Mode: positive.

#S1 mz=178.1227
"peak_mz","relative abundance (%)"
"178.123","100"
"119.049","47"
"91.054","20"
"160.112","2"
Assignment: Composition C11H16NO+; not identified further. Confidence 1.00. Elutes at 41 s.
Peak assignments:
  91.054 C7H7+ (C4H9NO lost)
  119.049 C8H7O+ (C3H9N lost)
  160.112 C11H14N+ (H2O lost)
  178.123 precursor
Ranked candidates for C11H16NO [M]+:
  trimethyl(phenacyl)azanium, C[N+](C)(C)CC(=O)c1ccccc1 0.15
  (2-formylphenyl)methyl-trimethylazanium, C[N+](C)(C)Cc1ccccc1C=O 0.05
  none of these 0.80

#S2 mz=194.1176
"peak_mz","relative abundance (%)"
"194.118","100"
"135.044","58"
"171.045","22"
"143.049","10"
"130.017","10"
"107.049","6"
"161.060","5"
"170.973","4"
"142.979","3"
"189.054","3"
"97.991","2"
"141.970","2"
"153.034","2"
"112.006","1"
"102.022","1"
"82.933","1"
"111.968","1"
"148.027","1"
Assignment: Composition C11H16NO2+; not identified further. Confidence 0.99. Elutes at 41 s.
Peak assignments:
  107.049 C7H7O+ (C4H9NO lost)
  135.044 C8H7O2+ (C3H9N lost)
  194.118 precursor

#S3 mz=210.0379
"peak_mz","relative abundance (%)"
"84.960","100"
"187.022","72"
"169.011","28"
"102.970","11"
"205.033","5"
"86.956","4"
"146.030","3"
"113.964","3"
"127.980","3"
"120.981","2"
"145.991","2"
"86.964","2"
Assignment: Not annotated. Elutes at 41 s.

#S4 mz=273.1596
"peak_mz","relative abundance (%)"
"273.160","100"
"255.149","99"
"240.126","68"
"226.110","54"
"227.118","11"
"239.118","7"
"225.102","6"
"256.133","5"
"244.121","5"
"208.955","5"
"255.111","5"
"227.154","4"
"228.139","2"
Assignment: C16H21N2O2+; most likely C16H20N2O2 as [M+H]+. No structure assigned. Confidence 0.96. Elutes at 161 s.
Peak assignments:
  225.102 C14H13N2O+ (C2H8O lost)
  226.110 C14H14N2O+•
  227.118 C14H15N2O+ (C2H6O lost)
  239.118 C15H15N2O+ (CH6O lost)
  240.126 C15H16N2O+•
  255.149 C16H19N2O+ (H2O lost)
  256.133 C16H18NO2+ (NH3 lost)
  273.160 precursor

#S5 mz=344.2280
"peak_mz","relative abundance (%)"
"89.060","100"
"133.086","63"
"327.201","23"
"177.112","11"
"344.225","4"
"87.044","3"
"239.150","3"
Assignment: [M+NH4]+ of C14H30O8: heptaethylene glycol, OCCOCCOCCOCCOCCOCCOCCO. Class: Organooxygen compounds. Confidence 0.96. Elutes at 198 s.
Peak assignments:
  89.060 C4H9O2+ (*CCOCCO)
  133.086 C6H13O3+ (*CCOCCOCCO)
  177.112 C8H17O4+ (*CCOCCOCCOCCO)
  327.201 C14H31O8+ (NH3 lost)
  344.225 precursor
Ranked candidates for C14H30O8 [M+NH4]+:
  heptaethylene glycol, OCCOCCOCCOCCOCCOCCOCCO 0.96
  none of these 0.04

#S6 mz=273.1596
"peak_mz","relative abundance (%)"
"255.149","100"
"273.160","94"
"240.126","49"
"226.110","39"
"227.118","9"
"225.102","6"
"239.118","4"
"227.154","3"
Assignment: C16H21N2O2+; most likely C16H20N2O2 as [M+H]+. No structure assigned. Confidence 0.96. Elutes at 198 s.
Peak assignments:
  225.102 C14H13N2O+ (C2H8O lost)
  226.110 C14H14N2O+•
  227.118 C14H15N2O+ (C2H6O lost)
  240.126 C15H16N2O+•
  255.149 C16H19N2O+ (H2O lost)
  273.160 precursor

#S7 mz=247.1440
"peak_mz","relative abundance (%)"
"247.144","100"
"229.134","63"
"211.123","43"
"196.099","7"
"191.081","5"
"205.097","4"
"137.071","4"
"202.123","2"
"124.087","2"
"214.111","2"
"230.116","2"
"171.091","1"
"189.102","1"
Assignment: Composition C14H19N2O2+; not identified further. Confidence 0.99. Elutes at 200 s.
Peak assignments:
  137.071 C7H9N2O+
  191.081 C10H11N2O2+ (C4H8 lost)
  196.099 C13H12N2+•
  205.097 C11H13N2O2+ (C3H6 lost)
  211.123 C14H15N2+ (2 H2O lost)
  229.134 C14H17N2O+ (H2O lost)
  247.144 precursor

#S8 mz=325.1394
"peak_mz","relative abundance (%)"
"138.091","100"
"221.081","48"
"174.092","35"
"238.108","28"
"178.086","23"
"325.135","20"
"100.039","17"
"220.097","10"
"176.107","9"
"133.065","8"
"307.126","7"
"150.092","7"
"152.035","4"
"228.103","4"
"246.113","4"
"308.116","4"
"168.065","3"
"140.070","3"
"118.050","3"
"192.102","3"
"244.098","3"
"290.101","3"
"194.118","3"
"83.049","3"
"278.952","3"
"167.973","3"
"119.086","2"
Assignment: Composition C15H21N2O6+; not identified further. Confidence 0.96. Elutes at 216 s.
Peak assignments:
  100.039 C4H6NO2+
  133.065 C9H9O+
  138.091 C8H12NO+
  150.092 C9H12NO+
  152.035 C7H6NO3+
  174.092 C11H12NO+
  176.107 C11H14NO+
  178.086 C10H12NO2+
  220.097 C12H14NO3+
  221.081 C12H13O4+
  228.103 C14H14NO2+ (CH7NO4 lost)
  238.108 C12H16NO4+ (C3H5NO2 lost)

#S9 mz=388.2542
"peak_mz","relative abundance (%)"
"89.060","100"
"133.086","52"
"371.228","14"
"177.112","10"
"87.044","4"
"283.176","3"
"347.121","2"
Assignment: [M+NH4]+ of C16H34O9: Octaethylene glycol, OCCOCCOCCOCCOCCOCCOCCOCCO. Confidence 0.90. Elutes at 217 s.
Peak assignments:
  87.044 C4H7O2+
  89.060 C4H9O2+ (*CCOCCO)
  133.086 C6H13O3+ (*CCOCCOCCO)
  177.112 C8H17O4+ (*CCOCCOCCOCCO)
  371.228 C16H35O9+ (NH3 lost)
Ranked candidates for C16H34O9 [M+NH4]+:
  Octaethylene glycol, OCCOCCOCCOCCOCCOCCOCCOCCO 0.90
  none of these 0.10

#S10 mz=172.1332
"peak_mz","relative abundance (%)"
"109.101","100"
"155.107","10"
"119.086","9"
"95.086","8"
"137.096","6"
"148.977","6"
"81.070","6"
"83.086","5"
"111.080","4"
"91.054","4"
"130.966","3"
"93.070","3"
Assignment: C9H18NO2+; most likely C9H14O2 as [M+NH4]+. No structure assigned. Confidence 0.83. Elutes at 254 s.
Peak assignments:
  81.070 C6H9+ (C3H9NO2 lost)
  83.086 C6H11+ (C3H7NO2 lost)
  91.054 C7H7+ (C2H11NO2 lost)
  95.086 C7H11+ (C2H7NO2 lost)
  109.101 C8H13+ (CH5NO2 lost)
  111.080 C7H11O+ (C2H7NO lost)
  119.086 C9H11+ (2 H2O + NH3 lost)
  137.096 C9H13O+ (H2O + NH3 lost)
  155.107 C9H15O2+ (NH3 lost)

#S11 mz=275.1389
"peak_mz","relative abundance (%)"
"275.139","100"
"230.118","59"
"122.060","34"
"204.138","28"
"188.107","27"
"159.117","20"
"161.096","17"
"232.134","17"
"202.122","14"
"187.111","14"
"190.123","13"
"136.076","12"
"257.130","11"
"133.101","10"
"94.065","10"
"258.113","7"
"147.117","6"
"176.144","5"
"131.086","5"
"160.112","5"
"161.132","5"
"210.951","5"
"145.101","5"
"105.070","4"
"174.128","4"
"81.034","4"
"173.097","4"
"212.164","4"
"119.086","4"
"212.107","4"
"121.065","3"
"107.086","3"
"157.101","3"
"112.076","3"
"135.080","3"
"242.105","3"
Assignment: Composition C15H19N2O3+; not identified further. Confidence 1.00. Elutes at 257 s.
Peak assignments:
  81.034 C5H5O+
  94.065 C6H8N+
  105.070 C8H9+
  107.086 C8H11+
  112.076 C6H10NO+
  119.086 C9H11+
  121.065 C8H9O+
  122.060 C7H8NO+
  131.086 C10H11+
  133.101 C10H13+
  135.080 C9H11O+
  136.076 C8H10NO+
  145.101 C11H13+
  147.117 C11H15+
  157.101 C12H13+
  159.117 C12H15+
  160.112 C11H14N+
  161.096 C11H13O+
  161.132 C12H17+
  173.097 C12H13O+
  174.128 C12H16N+
  176.144 C12H18N+ (C3HNO3 lost)
  187.111 C13H15O+ (C2H4N2O2 lost)
  188.107 C12H14NO+ (C3H5NO2 lost)
  190.123 C12H16NO+ (C3H3NO2 lost)
  202.122 C13H16NO+ (C2H3NO2 lost)
  204.138 C13H18NO+ (C2HNO2 lost)
  212.107 C14H14NO+ (CH5NO2 lost)
  230.118 C14H16NO2+ (CH3NO lost)
  232.134 C14H18NO2+ (HNCO lost)
  258.113 C15H16NO3+ (NH3 lost)
  275.139 precursor

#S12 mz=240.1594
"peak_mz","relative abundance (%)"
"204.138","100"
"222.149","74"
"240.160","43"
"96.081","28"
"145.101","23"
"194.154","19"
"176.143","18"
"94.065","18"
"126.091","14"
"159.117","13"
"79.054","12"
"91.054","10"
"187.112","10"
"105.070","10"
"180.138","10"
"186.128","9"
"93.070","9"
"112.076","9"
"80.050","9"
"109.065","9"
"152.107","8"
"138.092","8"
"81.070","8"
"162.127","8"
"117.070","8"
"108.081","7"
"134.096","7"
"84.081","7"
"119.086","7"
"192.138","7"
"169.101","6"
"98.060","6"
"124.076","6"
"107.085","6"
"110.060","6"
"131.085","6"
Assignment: C13H22NO3+; most likely C13H21NO3 as [M+H]+. No structure assigned. Confidence 0.71. Elutes at 259 s.
Peak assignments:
  79.054 C6H7+
  80.050 C5H6N+
  81.070 C6H9+
  84.081 C5H10N+
  91.054 C7H7+
  93.070 C7H9+
  94.065 C6H8N+
  96.081 C6H10N+
  98.060 C5H8NO+
  105.070 C8H9+
  107.085 C8H11+
  108.081 C7H10N+
  109.065 C7H9O+
  110.060 C6H8NO+
  112.076 C6H10NO+
  117.070 C9H9+
  119.086 C9H11+
  124.076 C7H10NO+
  126.091 C7H12NO+
  131.085 C10H11+
  134.096 C9H12N+
  138.092 C8H12NO+
  145.101 C11H13+ (C2H9NO3 lost)
  152.107 C9H14NO+ (C4H8O2 lost)
  159.117 C12H15+ (CH7NO3 lost)
  162.127 C11H16N+ (C2H6O3 lost)
  169.101 C13H13+ (H9NO3 lost)
  176.143 C12H18N+ (CH2O2 + H2O lost)
  180.138 C11H18NO+ (C2H4O2 lost)
  186.128 C13H16N+ (3 H2O lost)
  187.112 C13H15O+ (2 H2O + NH3 lost)
  192.138 C12H18NO+ (CH4O2 lost)
  194.154 C12H20NO+ (CH2O2 lost)
  204.138 C13H18NO+ (2 H2O lost)
  222.149 C13H20NO2+ (H2O lost)
  240.160 precursor

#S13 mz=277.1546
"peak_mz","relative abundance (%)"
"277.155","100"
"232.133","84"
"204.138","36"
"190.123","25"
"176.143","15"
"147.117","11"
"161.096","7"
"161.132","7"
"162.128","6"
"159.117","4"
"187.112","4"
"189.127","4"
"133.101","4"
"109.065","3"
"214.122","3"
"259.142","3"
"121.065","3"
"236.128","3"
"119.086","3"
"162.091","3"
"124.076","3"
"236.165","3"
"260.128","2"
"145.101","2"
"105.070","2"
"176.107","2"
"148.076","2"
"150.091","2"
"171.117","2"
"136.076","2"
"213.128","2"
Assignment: Composition C15H21N2O3+; not identified further. Confidence 1.00. Elutes at 262 s.
Peak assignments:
  133.101 C10H13+
  147.117 C11H15+
  159.117 C12H15+
  161.096 C11H13O+
  161.132 C12H17+
  162.128 C11H16N+
  176.143 C12H18N+
  187.112 C13H15O+ (C2H6N2O2 lost)
  189.127 C13H17O+ (C2H4N2O2 lost)
  190.123 C12H16NO+ (C3H5NO2 lost)
  204.138 C13H18NO+ (C2H3NO2 lost)
  232.133 C14H18NO2+ (CH3NO lost)
  277.155 precursor

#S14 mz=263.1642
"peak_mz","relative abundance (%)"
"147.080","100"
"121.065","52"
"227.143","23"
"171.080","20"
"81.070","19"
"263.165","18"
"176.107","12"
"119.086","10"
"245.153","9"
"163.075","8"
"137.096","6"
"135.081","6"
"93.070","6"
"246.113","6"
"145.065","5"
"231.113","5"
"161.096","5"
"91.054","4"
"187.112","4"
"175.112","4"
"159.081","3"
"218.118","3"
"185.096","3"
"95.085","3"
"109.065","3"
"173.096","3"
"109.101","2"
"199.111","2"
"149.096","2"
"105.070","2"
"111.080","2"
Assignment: C16H23O3+; most likely C16H22O3 as [M+H]+. No structure assigned. Confidence 0.82. Elutes at 262 s.
Peak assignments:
  81.070 C6H9+
  93.070 C7H9+
  119.086 C9H11+
  121.065 C8H9O+
  135.081 C9H11O+
  137.096 C9H13O+
  145.065 C10H9O+
  147.080 C10H11O+
  161.096 C11H13O+
  163.075 C10H11O2+
  227.143 C16H19O+ (2 H2O lost)
  245.153 C16H21O2+ (H2O lost)
  263.165 precursor

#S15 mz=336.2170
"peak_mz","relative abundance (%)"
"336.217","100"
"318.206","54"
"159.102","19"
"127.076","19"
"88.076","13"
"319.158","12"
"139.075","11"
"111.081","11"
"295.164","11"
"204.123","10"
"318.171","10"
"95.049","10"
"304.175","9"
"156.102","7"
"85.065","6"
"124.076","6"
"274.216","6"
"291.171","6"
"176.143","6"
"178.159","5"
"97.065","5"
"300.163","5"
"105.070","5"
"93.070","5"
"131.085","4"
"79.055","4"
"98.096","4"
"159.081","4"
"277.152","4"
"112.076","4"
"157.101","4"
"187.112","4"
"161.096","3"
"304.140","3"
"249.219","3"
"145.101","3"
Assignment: Composition C19H30NO4+; not identified further. Confidence 0.96. Elutes at 264 s.
Peak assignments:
  79.055 C6H7+
  85.065 C5H9O+
  88.076 C4H10NO+
  93.070 C7H9+
  95.049 C6H7O+
  97.065 C6H9O+
  98.096 C6H12N+
  105.070 C8H9+
  111.081 C7H11O+
  112.076 C6H10NO+
  124.076 C7H10NO+
  127.076 C7H11O2+
  131.085 C10H11+
  139.075 C8H11O2+
  145.101 C11H13+
  156.102 C8H14NO2+
  157.101 C12H13+
  159.081 C11H11O+
  159.102 C8H15O3+
  161.096 C11H13O+
  176.143 C12H18N+
  178.159 C12H20N+
  187.112 C13H15O+
  204.123 C9H18NO4+
  274.216 C18H28NO+ (CH2O3 lost)
  318.206 C19H28NO3+ (H2O lost)
  336.217 precursor

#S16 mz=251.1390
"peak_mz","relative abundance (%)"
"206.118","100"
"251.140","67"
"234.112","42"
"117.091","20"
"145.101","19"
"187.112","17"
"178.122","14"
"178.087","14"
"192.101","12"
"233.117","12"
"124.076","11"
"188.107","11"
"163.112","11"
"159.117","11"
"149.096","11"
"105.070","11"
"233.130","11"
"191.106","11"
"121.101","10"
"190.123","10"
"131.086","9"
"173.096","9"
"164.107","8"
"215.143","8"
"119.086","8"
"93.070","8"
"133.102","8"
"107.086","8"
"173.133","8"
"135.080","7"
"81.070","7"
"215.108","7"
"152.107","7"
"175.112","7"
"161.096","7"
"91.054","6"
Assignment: Composition C13H19N2O3+; not identified further. Confidence 1.00. Elutes at 265 s.
Peak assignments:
  81.070 C6H9+
  91.054 C7H7+
  93.070 C7H9+
  105.070 C8H9+
  107.086 C8H11+
  117.091 C6H13O2+
  119.086 C9H11+
  121.101 C9H13+
  124.076 C7H10NO+
  131.086 C10H11+
  133.102 C10H13+
  135.080 C9H11O+
  145.101 C11H13+
  149.096 C10H13O+
  152.107 C9H14NO+ (C4H5NO2 lost)
  159.117 C12H15+ (CH4N2O3 lost)
  161.096 C11H13O+ (C2H6N2O2 lost)
  163.112 C11H15O+ (C2H4N2O2 lost)
  164.107 C10H14NO+ (C3H5NO2 lost)
  173.096 C12H13O+ (CH6N2O2 lost)
  175.112 C12H15O+ (CH4N2O2 lost)
  178.087 C10H12NO2+ (C3H7NO lost)
  178.122 C11H16NO+ (C2H3NO2 lost)
  188.107 C12H14NO+ (CH5NO2 lost)
  190.123 C12H16NO+ (CH3NO2 lost)
  191.106 C12H15O2+ (CH4N2O lost)
  192.101 C11H14NO2+ (C2H5NO lost)
  206.118 C12H16NO2+ (CH3NO lost)
  234.112 C13H16NO3+ (NH3 lost)
  251.140 precursor

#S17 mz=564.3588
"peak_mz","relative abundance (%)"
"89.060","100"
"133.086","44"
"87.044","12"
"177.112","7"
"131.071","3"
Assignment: [M+NH4]+ of C24H50O13. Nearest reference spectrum dodecaethylene glycol, OCCOCCOCCOCCOCCOCCOCCOCCOCCOCCOCCOCCO; the fit is partial, so an isomer is as likely. Elutes at 269 s.
Peak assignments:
  87.044 C4H7O2+
  89.060 C4H9O2+
  131.071 C6H11O3+
  133.086 C6H13O3+
  177.112 C8H17O4+

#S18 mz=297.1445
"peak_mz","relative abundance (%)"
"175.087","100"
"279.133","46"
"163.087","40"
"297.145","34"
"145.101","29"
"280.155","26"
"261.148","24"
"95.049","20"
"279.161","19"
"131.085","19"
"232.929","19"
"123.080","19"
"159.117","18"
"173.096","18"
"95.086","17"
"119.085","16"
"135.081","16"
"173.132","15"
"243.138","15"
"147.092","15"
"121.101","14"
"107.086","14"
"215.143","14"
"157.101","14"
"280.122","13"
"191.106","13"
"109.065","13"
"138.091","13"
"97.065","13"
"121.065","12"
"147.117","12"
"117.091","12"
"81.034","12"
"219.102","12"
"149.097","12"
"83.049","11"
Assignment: Tentative composition C14H21N2O5+. Confidence 0.60. Elutes at 272 s.
Peak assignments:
  81.034 C5H5O+
  83.049 C5H7O+
  95.049 C6H7O+
  95.086 C7H11+
  97.065 C6H9O+
  107.086 C8H11+
  109.065 C7H9O+
  117.091 C6H13O2+
  119.085 C9H11+
  121.065 C8H9O+
  121.101 C9H13+
  123.080 C8H11O+
  131.085 C10H11+
  135.081 C9H11O+
  138.091 C8H12NO+
  145.101 C11H13+
  147.092 C9H11N2+
  147.117 C11H15+
  149.097 C10H13O+
  157.101 C12H13+
  159.117 C12H15+
  163.087 C9H11N2O+
  173.096 C12H13O+
  173.132 C13H17+
  175.087 C10H11N2O+
  191.106 C12H15O2+
  219.102 C13H15O3+ (CH6N2O2 lost)
  279.133 C14H19N2O4+ (H2O lost)
  297.145 precursor

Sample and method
Source given for the study: environmental samples
Mass spectrometer: Q Exactive
Preparation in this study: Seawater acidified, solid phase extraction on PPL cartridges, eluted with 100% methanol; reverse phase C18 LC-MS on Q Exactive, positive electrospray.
Sample: extract: solid phase extraction (PPL), methanol; method: C18 reverse phase, Q Exactive, positive ESI; material: dissolved organic matter from seawater (PPL extract); setting: oxycline
Dataset: Lab ETNP 2017 and 2018
Accession: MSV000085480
